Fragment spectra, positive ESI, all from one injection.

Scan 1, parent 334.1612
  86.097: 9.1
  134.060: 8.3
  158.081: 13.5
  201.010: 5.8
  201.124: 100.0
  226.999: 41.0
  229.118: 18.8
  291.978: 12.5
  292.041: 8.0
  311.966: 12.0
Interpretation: Ion C13H24N3O7+, likely [M+H]+ of C13H23N3O7; structure open. Collision energy 20.
Annotated peaks: 86.097 C5H12N+ | 134.060 C8H8NO+ | 158.081 C7H12NO3+ | 201.124 C9H17N2O3+ | 229.118 C10H17N2O4+

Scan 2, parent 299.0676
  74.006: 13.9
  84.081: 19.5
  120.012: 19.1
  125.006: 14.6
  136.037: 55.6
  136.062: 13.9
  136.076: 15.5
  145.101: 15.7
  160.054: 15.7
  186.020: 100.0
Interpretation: Ion C10H16N2NaO5S+, likely [M+Na]+ of C10H16N2O5S; structure open. Likely class: Carboxylic acids and derivatives. Collision energy 40.
Annotated peaks: 74.006 C2H4NS+ | 84.081 C5H10N+ | 120.012 C3H6NO2S+ | 125.006 C6H5OS+ | 136.037 C5H7NNaO2+ | 136.076 C8H10NO+ | 186.020 C5H9NNaO3S+

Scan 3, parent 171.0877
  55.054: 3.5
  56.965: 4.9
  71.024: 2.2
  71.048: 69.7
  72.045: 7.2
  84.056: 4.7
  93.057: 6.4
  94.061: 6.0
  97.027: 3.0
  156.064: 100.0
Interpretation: Composition C6H11N4O2+; not identified further. Likely class: Diazines. Collision energy 50.
Annotated peaks: 72.045 C3H6NO+ | 84.056 C3H6N3+ | 156.064 C5H8N4O2+•

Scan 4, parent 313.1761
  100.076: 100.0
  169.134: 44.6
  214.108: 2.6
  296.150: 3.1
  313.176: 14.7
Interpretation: Best ion formula, uncertain: C15H25N2O5+. Collision energy 30.
Annotated peaks: 100.076 C5H10NO+ | 169.134 C9H17N2O+ | 313.176 C15H25N2O5+ precursor

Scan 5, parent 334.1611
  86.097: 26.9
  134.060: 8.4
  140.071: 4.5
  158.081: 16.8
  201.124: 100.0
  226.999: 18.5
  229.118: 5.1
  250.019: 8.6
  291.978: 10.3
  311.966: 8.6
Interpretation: Ion C13H24N3O7+, likely [M+H]+ of C13H23N3O7; structure open. Collision energy 25.
Annotated peaks: 86.097 C5H12N+ | 134.060 C8H8NO+ | 140.071 C7H10NO2+ | 158.081 C7H12NO3+ | 201.124 C9H17N2O3+ | 229.118 C10H17N2O4+

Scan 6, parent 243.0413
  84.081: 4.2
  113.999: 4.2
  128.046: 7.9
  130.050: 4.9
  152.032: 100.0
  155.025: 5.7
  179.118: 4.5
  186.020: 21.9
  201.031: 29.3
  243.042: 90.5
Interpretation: Ion C7H12N2NaO4S+, likely [M+Na]+ of C7H12N2O4S; structure open. Likely class: Carboxylic acids and derivatives. Collision energy 25.
Annotated peaks: 84.081 C5H10N+ | 113.999 C2H5NNaOS+ | 130.050 C5H8NO3+ | 152.032 C5H7NNaO3+ | 155.025 C4H8N2NaOS+ | 186.020 C5H9NNaO3S+ | 201.031 C5H10N2NaO3S+ | 243.042 C7H12N2NaO4S+ precursor

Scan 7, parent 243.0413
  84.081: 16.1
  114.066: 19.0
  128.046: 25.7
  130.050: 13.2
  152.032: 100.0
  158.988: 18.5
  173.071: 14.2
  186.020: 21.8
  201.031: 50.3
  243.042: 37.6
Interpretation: Ion C7H12N2NaO4S+, likely [M+Na]+ of C7H12N2O4S; structure open. Likely class: Carboxylic acids and derivatives. Collision energy 30.
Annotated peaks: 84.081 C5H10N+ | 130.050 C5H8NO3+ | 152.032 C5H7NNaO3+ | 186.020 C5H9NNaO3S+ | 201.031 C5H10N2NaO3S+ | 243.042 C7H12N2NaO4S+ precursor

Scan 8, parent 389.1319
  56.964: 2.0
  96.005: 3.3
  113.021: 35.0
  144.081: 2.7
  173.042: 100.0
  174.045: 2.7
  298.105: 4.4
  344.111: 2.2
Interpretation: Ion C17H22N2NaO7+, likely [M+Na]+ of C17H22N2O7; structure open. Collision energy 50.
Candidates for C17H22N2O7 [M+Na]+, with the chance of each: O=C(O)C1Cc2c([nH]c3ccccc23)C(C(O)C(O)C(O)C(O)CO)N1 (0.49) | Tryptophan 2-C-mannoside, NC(Cc1c(C2OC(CO)C(O)C(O)C2O)[nH]c2ccccc12)C(=O)O (0.15) | CCC(O)C(O)(O)C(O)(O)C1NC(C(=O)O)Cc2c1[nH]c1ccccc21 (0.04) | something else (0.32)
Annotated peaks: 113.021 C3H6NaO3+ | 173.042 C5H10NaO5+ | 298.105 C15H17NNaO4+

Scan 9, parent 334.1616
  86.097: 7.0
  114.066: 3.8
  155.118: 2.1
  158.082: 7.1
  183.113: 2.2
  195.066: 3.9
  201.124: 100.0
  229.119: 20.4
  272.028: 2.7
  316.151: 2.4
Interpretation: Ion C13H24N3O7+, likely [M+H]+ of C13H23N3O7; structure open. Collision energy 20.
Annotated peaks: 86.097 C5H12N+ | 158.082 C7H12NO3+ | 201.124 C9H17N2O3+ | 229.119 C10H17N2O4+

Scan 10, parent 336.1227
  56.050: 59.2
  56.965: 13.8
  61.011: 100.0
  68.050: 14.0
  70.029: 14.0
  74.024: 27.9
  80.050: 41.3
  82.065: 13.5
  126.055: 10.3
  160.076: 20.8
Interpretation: Ion C12H22N3O6S+, likely [M+H]+ of C12H21N3O6S; structure open. Collision energy 80.
Annotated peaks: 56.050 C3H6N+ | 61.011 C2H5S+ | 68.050 C4H6N+ | 70.029 C3H4NO+ | 74.024 C2H4NO2+ | 80.050 C5H6N+ | 82.065 C5H8N+ | 126.055 C6H8NO2+ | 160.076 C10H10NO+

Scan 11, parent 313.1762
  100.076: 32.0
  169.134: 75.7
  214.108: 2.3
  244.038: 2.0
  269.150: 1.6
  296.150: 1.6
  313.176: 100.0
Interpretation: Best ion formula, uncertain: C15H25N2O5+. Collision energy 20.
Annotated peaks: 100.076 C5H10NO+ | 169.134 C9H17N2O+ | 313.176 C15H25N2O5+ precursor

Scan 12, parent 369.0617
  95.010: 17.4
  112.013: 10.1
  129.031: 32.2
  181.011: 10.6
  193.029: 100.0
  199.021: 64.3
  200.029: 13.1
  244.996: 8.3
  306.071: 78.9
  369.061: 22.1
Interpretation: Ion C14H18NaO8S+, likely [M+Na]+ of C14H18O8S; structure open. Likely class: Organooxygen compounds. Collision energy 30.
Candidates for C14H18O8S [M+Na]+, with the chance of each: C[S+]([O-])Cc1ccc(OC2OC(C(=O)O)C(O)C(O)C2O)cc1 (in silico) (0.10) | something else (0.90)
Annotated peaks: 95.010 C3H4NaO2+ | 129.031 C7H6NaO+ | 193.029 C8H10NaO2S+ | 306.071 C13H15NaO7+• | 369.061 C14H18NaO8S+ precursor

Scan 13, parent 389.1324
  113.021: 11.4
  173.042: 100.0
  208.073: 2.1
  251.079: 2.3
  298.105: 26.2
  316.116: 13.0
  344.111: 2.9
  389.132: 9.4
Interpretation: Ion C17H22N2NaO7+, likely [M+Na]+ of C17H22N2O7; structure open. Collision energy 30.
Candidates for C17H22N2O7 [M+Na]+, with the chance of each: O=C(O)C1Cc2c([nH]c3ccccc23)C(C(O)C(O)C(O)C(O)CO)N1 (0.49) | Tryptophan 2-C-mannoside, NC(Cc1c(C2OC(CO)C(O)C(O)C2O)[nH]c2ccccc12)C(=O)O (0.15) | CCC(O)C(O)(O)C(O)(O)C1NC(C(=O)O)Cc2c1[nH]c1ccccc21 (0.04) | something else (0.32)
Annotated peaks: 113.021 C3H6NaO3+ | 173.042 C5H10NaO5+ | 298.105 C15H17NNaO4+ | 316.116 C15H19NNaO5+ | 389.132 C17H22N2NaO7+ precursor

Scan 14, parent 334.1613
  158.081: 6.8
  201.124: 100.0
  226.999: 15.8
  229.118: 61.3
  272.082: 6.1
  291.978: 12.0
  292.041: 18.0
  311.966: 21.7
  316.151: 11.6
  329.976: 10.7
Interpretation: Ion C13H24N3O7+, likely [M+H]+ of C13H23N3O7; structure open. Collision energy 15.
Annotated peaks: 158.081 C7H12NO3+ | 201.124 C9H17N2O3+ | 229.118 C10H17N2O4+ | 316.151 C13H22N3O6+

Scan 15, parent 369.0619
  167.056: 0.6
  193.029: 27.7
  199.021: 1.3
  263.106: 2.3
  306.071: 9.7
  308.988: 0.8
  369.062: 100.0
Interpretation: Ion C14H18NaO8S+, likely [M+Na]+ of C14H18O8S; structure open. Likely class: Organooxygen compounds. Collision energy 15.
Candidates for C14H18O8S [M+Na]+, with the chance of each: C[S+]([O-])Cc1ccc(OC2OC(C(=O)O)C(O)C(O)C2O)cc1 (in silico) (0.10) | something else (0.90)
Annotated peaks: 193.029 C8H10NaO2S+ | 306.071 C13H15NaO7+• | 369.062 C14H18NaO8S+ precursor

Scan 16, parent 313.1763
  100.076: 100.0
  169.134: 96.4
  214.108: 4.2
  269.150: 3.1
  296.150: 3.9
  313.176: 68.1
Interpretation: Best ion formula, uncertain: C15H25N2O5+. Collision energy 25.
Annotated peaks: 100.076 C5H10NO+ | 169.134 C9H17N2O+ | 214.108 C10H16NO4+ | 313.176 C15H25N2O5+ precursor

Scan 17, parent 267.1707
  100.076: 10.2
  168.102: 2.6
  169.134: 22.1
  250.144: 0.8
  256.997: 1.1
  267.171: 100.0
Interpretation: Ion C14H23N2O3+, likely [M+H]+ of C14H22N2O3; structure open. Collision energy 15.
Annotated peaks: 100.076 C5H10NO+ | 168.102 C9H14NO2+ | 169.134 C9H17N2O+ | 267.171 C14H23N2O3+ precursor

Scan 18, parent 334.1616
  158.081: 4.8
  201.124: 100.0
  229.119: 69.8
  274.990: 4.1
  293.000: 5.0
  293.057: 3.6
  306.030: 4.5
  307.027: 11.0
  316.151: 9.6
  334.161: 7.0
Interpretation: Ion C13H24N3O7+, likely [M+H]+ of C13H23N3O7; structure open. Collision energy 15.
Annotated peaks: 158.081 C7H12NO3+ | 201.124 C9H17N2O3+ | 229.119 C10H17N2O4+ | 316.151 C13H22N3O6+ | 334.161 C13H24N3O7+ precursor

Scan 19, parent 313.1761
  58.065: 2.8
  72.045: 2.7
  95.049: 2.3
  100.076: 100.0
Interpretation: Formula C15H24N2O5 ([M+H]+), rings plus double bonds: 5. No structure assigned. Collision energy 50.
Annotated peaks: 100.076 C5H10NO+

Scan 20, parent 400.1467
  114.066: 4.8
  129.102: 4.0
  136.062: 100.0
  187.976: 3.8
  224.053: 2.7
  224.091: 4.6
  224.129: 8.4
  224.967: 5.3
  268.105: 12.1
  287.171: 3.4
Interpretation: Ion C15H22N5O8+, likely [M+H]+ of C15H21N5O8; structure open. Likely class: Purine nucleosides. Collision energy 30.
Candidates for C15H21N5O8 [M+H]+, with the chance of each: Nc1ncnc2c1ncn2C1OC(COC2OC(CO)C(O)C2O)C(O)C1O (0.34) | Nc1ncnc2c1ncn2C1OC(CO)C(OC2OC(CO)C(O)C2O)C1O (0.18) | Nc1ncnc2c1ncn2C1OC(CO)C(O)C1OC1OC(CO)C(O)C1O (0.11) | Nc1ncnc2c1ncn2C1OC(COC2OCC(O)C(O)C2O)C(O)C1O (0.04) | OCC1OC(Nc2ncnc3c2ncn3C2OC(CO)C(O)C2O)C(O)C1O (0.04) | something else (0.29)
Annotated peaks: 114.066 C4H8N3O+ | 136.062 C5H6N5+ | 224.091 C11H14NO4+ | 224.129 C12H18NO3+ | 268.105 C10H14N5O4+

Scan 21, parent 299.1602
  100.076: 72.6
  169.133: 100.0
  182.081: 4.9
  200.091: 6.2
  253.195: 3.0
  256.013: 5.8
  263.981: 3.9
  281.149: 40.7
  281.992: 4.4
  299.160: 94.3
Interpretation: Best ion formula, uncertain: C14H23N2O5+. Collision energy 20.
Annotated peaks: 100.076 C5H10NO+ | 169.133 C9H17N2O+ | 182.081 C9H12NO3+ | 200.091 C9H14NO4+ | 281.149 C14H21N2O4+ | 299.160 C14H23N2O5+ precursor

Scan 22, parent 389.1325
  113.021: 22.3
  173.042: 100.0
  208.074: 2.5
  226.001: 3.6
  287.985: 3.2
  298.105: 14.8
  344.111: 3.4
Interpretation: Ion C17H22N2NaO7+, likely [M+Na]+ of C17H22N2O7; structure open. Collision energy 40.
Candidates for C17H22N2O7 [M+Na]+, with the chance of each: O=C(O)C1Cc2c([nH]c3ccccc23)C(C(O)C(O)C(O)C(O)CO)N1 (0.49) | Tryptophan 2-C-mannoside, NC(Cc1c(C2OC(CO)C(O)C(O)C2O)[nH]c2ccccc12)C(=O)O (0.15) | CCC(O)C(O)(O)C(O)(O)C1NC(C(=O)O)Cc2c1[nH]c1ccccc21 (0.04) | something else (0.32)
Annotated peaks: 113.021 C3H6NaO3+ | 173.042 C5H10NaO5+ | 298.105 C15H17NNaO4+

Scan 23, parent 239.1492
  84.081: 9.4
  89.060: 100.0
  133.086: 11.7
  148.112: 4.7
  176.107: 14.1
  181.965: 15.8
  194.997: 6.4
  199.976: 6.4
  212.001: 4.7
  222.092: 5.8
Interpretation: Ion C10H23O6+, likely [M+H]+ of C10H22O6; structure open. Collision energy 30.
Candidates for C10H22O6 [M+H]+, with the chance of each: pentaethylene glycol, OCCOCCOCCOCCOCCO (0.43) | something else (0.57)
Annotated peaks: 89.060 C4H9O2+ | 133.086 C6H13O3+

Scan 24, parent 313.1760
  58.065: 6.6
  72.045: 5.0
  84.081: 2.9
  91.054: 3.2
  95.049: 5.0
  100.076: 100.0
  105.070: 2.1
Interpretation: Best formula C15H24N2O5 as [M+H]+; not identified further. Collision energy 60.
Annotated peaks: 58.065 C3H8N+ | 72.045 C3H6NO+ | 95.049 C6H7O+ | 100.076 C5H10NO+

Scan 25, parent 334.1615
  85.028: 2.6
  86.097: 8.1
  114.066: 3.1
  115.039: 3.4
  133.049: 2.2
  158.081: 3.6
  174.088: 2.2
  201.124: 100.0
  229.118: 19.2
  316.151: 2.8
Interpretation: Ion C13H24N3O7+, likely [M+H]+ of C13H23N3O7; structure open. Collision energy 20.
Annotated peaks: 86.097 C5H12N+ | 201.124 C9H17N2O3+ | 229.118 C10H17N2O4+

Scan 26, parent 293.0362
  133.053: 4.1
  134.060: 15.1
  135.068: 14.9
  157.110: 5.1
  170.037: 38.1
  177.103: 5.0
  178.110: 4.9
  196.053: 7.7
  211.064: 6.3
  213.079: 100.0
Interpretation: Ion C10H14ClN2O4S+, likely [M+H]+ of C10H13ClN2O4S; structure open. Likely class: Diazinanes. Collision energy 40.
Candidates for C10H13ClN2O4S [M+H]+, with the chance of each: O=S(=O)(O)Oc1ccc(N2CCNCC2)cc1Cl (in silico) (0.09) | O=S(=O)(O)Oc1cc(N2CCNCC2)ccc1Cl (in silico) (0.03) | something else (0.88)
Annotated peaks: 133.053 C5H10ClN2+ | 134.060 C8H8NO+ | 170.037 C8H9ClNO+ | 177.103 C10H13N2O+ | 196.053 C10H11ClNO+ | 211.064 C10H12ClN2O+ | 213.079 C10H14ClN2O+

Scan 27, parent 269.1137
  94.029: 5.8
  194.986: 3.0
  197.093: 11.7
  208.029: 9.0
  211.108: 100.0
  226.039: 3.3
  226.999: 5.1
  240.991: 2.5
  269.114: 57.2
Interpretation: Ion C12H17N2O5+, likely [M+H]+ of C12H16N2O5; structure open. Collision energy 20.
Annotated peaks: 94.029 C5H4NO+ | 197.093 C9H13N2O3+ | 211.108 C10H15N2O3+ | 269.114 C12H17N2O5+ precursor

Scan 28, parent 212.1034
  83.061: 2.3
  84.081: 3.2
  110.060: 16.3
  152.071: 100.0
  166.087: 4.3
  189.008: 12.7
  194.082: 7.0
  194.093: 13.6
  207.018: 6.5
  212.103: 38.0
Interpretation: Composition C9H14N3O3+; not identified further. Collision energy 25.
Annotated peaks: 110.060 C6H8NO+ | 152.071 C8H10NO2+ | 194.093 C9H12N3O2+ | 212.103 C9H14N3O3+ precursor

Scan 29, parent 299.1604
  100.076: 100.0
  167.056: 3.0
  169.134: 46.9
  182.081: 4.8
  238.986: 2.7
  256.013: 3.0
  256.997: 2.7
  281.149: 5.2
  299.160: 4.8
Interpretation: Best ion formula, uncertain: C14H23N2O5+. Collision energy 30.
Annotated peaks: 100.076 C5H10NO+ | 169.134 C9H17N2O+ | 182.081 C9H12NO3+ | 281.149 C14H21N2O4+ | 299.160 C14H23N2O5+ precursor

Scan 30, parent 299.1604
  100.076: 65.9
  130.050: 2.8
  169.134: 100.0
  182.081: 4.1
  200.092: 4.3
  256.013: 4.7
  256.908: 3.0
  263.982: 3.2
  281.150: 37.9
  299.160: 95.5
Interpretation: Best ion formula, uncertain: C14H23N2O5+. Collision energy 20.
Annotated peaks: 100.076 C5H10NO+ | 169.134 C9H17N2O+ | 182.081 C9H12NO3+ | 200.092 C9H14NO4+ | 281.150 C14H21N2O4+ | 299.160 C14H23N2O5+ precursor

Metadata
Organism listed for the study: Homo sapiens
Title: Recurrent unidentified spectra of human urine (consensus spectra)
